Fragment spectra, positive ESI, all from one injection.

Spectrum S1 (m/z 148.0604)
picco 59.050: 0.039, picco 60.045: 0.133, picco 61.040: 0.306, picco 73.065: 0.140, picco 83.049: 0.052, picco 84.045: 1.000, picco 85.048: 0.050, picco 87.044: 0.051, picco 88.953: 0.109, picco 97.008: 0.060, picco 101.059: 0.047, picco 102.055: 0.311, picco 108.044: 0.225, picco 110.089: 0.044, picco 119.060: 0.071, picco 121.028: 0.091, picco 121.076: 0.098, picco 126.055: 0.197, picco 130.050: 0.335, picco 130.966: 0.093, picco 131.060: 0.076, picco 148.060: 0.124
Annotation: glutamic acid, NC(CCC(=O)O)C(=O)O; C5H9NO4, [M+H]+. No standard was run. Class: Carboxylic acids and derivatives. RT 1.6 min.
Assigned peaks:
148.060 = C5H10NO4+ precursor
130.050 = C5H8NO3+ (loss of H2O)
102.055 = C4H8NO2+ (loss of CH2O2)
87.044 = C4H7O2+ (loss of CH3NO2)
84.045 = C4H6NO+ (loss of CH2O2 + H2O)
73.065 = C4H9O+ (loss of CHNO3)
60.045 = C2H6NO+ (loss of C3H4O3)
Ranked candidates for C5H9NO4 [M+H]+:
glutamic acid, NC(CCC(=O)O)C(=O)O (92%)
not listed (8%)

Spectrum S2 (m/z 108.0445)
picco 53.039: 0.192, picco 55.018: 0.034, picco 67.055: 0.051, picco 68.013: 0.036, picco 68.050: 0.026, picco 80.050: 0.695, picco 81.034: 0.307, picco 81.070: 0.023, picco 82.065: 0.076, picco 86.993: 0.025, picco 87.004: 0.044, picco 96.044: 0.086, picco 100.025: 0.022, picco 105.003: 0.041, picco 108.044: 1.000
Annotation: The ion is C6H6NO+. RT 1.6 min.
Assigned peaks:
108.044 = C6H6NO+ precursor
81.034 = C5H5O+ (loss of HCN)
80.050 = C5H6N+ (loss of CO)
68.013 = C3H2NO+ (loss of C3H4)
55.018 = C3H3O+ (loss of C3H3N)
53.039 = C4H5+ (loss of C2HNO)
Ranked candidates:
3-amino-4-hydroxycyclohexa-2,5-dien-1-one, NC1=CC(=O)C=CC1O as [M+H-H2O]+ (18%)
Pyridine-3-carbaldehyde, O=Cc1cccnc1 as [M+H]+ (5%)
not listed (77%)

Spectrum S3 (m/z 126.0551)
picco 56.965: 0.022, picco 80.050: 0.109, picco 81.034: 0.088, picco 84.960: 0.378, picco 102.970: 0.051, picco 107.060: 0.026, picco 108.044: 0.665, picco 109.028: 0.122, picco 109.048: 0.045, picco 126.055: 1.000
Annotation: C6H8NO2+; most likely C6H7NO2 as [M+H]+. No structure assigned. Class: Phenols. RT 1.7 min.
Assigned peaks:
126.055 = C6H8NO2+ precursor
109.028 = C6H5O2+ (loss of NH3)
108.044 = C6H6NO+ (loss of H2O)
81.034 = C5H5O+ (loss of CH3NO)
80.050 = C5H6N+ (loss of CH2O2)
Ranked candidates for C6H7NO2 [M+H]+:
4-aminobenzene-1,3-diol, Nc1ccc(O)cc1O (11%)
4-Aminocatechol, Nc1ccc(O)c(O)c1 (11%)
3-aminobenzene-1,2-diol, Nc1cccc(O)c1O (7%)
2-aminobenzene-1,3-diol, Nc1c(O)cccc1O (5%)
aminohydroquinone, Nc1cc(O)ccc1O (4%)
not listed (62%)

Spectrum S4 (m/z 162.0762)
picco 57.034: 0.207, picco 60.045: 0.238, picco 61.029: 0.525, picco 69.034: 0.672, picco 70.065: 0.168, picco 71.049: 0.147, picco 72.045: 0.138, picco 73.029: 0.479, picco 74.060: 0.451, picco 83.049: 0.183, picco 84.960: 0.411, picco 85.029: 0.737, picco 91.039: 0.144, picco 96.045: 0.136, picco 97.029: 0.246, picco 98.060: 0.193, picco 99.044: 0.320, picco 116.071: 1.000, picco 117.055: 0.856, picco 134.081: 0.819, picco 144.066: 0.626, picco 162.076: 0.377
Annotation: The ion is C6H12NO4+. RT 1.7 min.
Assigned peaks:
162.076 = C6H12NO4+ precursor
144.066 = C6H10NO3+ (loss of H2O)
134.081 = C5H12NO3+ (loss of CO)
117.055 = C5H9O3+ (loss of CH3NO)
116.071 = C5H10NO2+ (loss of CH2O2)
99.044 = C5H7O2+ (loss of CH5NO2)
98.060 = C5H8NO+ (loss of CH2O2 + H2O)
97.029 = C5H5O2+ (loss of CH7NO2)
96.045 = C5H6NO+ (loss of CH6O3)
91.039 = C3H7O3+ (loss of C3H5NO)
85.029 = C4H5O2+ (loss of C2H7NO2)
83.049 = C5H7O+ (loss of CH5NO3)
74.060 = C3H8NO+ (loss of C3H4O3)
73.029 = C3H5O2+ (loss of C3H7NO2)
72.045 = C3H6NO+ (loss of C3H6O3)
71.049 = C4H7O+ (loss of C2H5NO3)
70.065 = C4H8N+ (loss of C2H4O4)
69.034 = C4H5O+ (loss of C2H7NO3)
61.029 = C2H5O2+
60.045 = C2H6NO+
57.034 = C3H5O+

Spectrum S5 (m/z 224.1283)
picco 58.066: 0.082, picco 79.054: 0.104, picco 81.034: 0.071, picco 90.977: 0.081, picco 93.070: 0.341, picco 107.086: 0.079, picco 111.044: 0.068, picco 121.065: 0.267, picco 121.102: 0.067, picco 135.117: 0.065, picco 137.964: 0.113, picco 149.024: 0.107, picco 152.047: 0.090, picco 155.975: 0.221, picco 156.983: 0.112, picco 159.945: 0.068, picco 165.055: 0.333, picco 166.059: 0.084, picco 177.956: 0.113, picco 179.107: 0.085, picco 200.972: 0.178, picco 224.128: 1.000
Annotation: The ion is C12H18NO3+. RT 1.7 min.
Assigned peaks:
224.128 = C12H18NO3+ precursor
179.107 = C11H15O2+ (loss of CH3NO)
165.055 = C9H9O3+ (loss of C3H9N)
152.047 = C8H8O3+•
135.117 = C10H15+ (loss of C2H3NO3)
121.102 = C9H13+
121.065 = C8H9O+
111.044 = C6H7O2+
107.086 = C8H11+
93.070 = C7H9+
81.034 = C5H5O+
79.054 = C6H7+
58.066 = C3H8N+

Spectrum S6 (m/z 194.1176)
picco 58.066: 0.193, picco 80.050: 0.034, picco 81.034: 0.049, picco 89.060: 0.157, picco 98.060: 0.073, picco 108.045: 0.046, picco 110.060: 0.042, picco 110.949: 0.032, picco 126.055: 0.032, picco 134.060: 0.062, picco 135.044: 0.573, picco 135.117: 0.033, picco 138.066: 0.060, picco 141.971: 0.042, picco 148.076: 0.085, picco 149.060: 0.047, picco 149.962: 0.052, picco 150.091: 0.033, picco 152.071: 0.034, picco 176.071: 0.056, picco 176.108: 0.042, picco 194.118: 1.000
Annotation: The ion is C11H16NO2+. RT 1.7 min.
Assigned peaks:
194.118 = C11H16NO2+ precursor
176.108 = C11H14NO+ (loss of H2O)
152.071 = C8H10NO2+ (loss of C3H6)
150.091 = C9H12NO+ (loss of C2H4O)
149.060 = C9H9O2+ (loss of C2H7N)
148.076 = C9H10NO+ (loss of C2H6O)
135.117 = C10H15+ (loss of CHNO2)
135.044 = C8H7O2+ (loss of C3H9N)
134.060 = C8H8NO+ (loss of C3H8O)
126.055 = C6H8NO2+ (loss of C5H8)
110.060 = C6H8NO+ (loss of C5H8O)
108.045 = C6H6NO+ (loss of C5H10O)
98.060 = C5H8NO+ (loss of C6H8O)
81.034 = C5H5O+
80.050 = C5H6N+
58.066 = C3H8N+
Ranked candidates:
(3-carboxyphenyl)methyl-trimethylazanium, C[N+](C)(C)Cc1cccc(C(=O)O)c1 as [M]+ (22%)
(4-carboxyphenyl)methyl-trimethylazanium, C[N+](C)(C)Cc1ccc(C(=O)O)cc1 as [M]+ (15%)
1,3-Benzodioxolylbutanamine, CCC(N)Cc1ccc2c(c1)OCO2 as [M+H]+ (8%)
C[N+](C)(C)Cc1ccc2c(c1)OCO2 as [M]+ (in silico) (3%)
not listed (52%)

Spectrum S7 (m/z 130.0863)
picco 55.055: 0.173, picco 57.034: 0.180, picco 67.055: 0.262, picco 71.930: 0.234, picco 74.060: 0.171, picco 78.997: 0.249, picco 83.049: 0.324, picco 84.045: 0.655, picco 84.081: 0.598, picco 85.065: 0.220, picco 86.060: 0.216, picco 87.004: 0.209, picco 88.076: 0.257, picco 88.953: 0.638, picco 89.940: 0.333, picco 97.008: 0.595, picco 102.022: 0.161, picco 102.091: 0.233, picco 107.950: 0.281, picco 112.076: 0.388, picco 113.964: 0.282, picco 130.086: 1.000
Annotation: The ion is C6H12NO2+. RT 1.8 min.
Assigned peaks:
130.086 = C6H12NO2+ precursor
112.076 = C6H10NO+ (loss of H2O)
102.091 = C5H12NO+ (loss of CO)
88.076 = C4H10NO+ (loss of C2H2O)
86.060 = C4H8NO+ (loss of C2H4O)
85.065 = C5H9O+ (loss of CH3NO)
84.081 = C5H10N+ (loss of CH2O2)
84.045 = C4H6NO+ (loss of C2H6O)
83.049 = C5H7O+ (loss of CH5NO)
74.060 = C3H8NO+ (loss of C3H4O)
67.055 = C5H7+ (loss of CH5NO2)
57.034 = C3H5O+ (loss of C3H7NO)
55.055 = C4H7+ (loss of C2H5NO2)
Ranked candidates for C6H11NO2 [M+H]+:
Nipecotic acid, O=C(O)C1CCCNC1 (25%)
Isonipecotic acid, O=C(O)C1CCNCC1 (5%)
4-(2-hydroxyethyl)-3-methylazetidin-2-one, CC1C(=O)NC1CCO (4%)
not listed (66%)

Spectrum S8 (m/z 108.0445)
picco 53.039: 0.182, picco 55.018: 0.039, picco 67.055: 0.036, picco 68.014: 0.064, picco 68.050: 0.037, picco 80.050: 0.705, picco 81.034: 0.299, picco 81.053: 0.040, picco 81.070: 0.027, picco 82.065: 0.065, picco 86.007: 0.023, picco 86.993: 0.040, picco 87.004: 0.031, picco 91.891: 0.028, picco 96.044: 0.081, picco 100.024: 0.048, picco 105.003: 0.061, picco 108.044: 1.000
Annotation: The ion is C6H6NO+. RT 1.8 min.
Assigned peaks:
108.044 = C6H6NO+ precursor
81.034 = C5H5O+ (loss of HCN)
80.050 = C5H6N+ (loss of CO)
68.014 = C3H2NO+ (loss of C3H4)
55.018 = C3H3O+ (loss of C3H3N)
53.039 = C4H5+ (loss of C2HNO)
Ranked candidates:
3-amino-4-hydroxycyclohexa-2,5-dien-1-one, NC1=CC(=O)C=CC1O as [M+H-H2O]+ (18%)
Pyridine-3-carbaldehyde, O=Cc1cccnc1 as [M+H]+ (5%)
not listed (77%)

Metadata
Sample origin: Homo sapiens
Instrument: Q Exactive
Material: human milk
Keywords: Human milk, Breastmilk
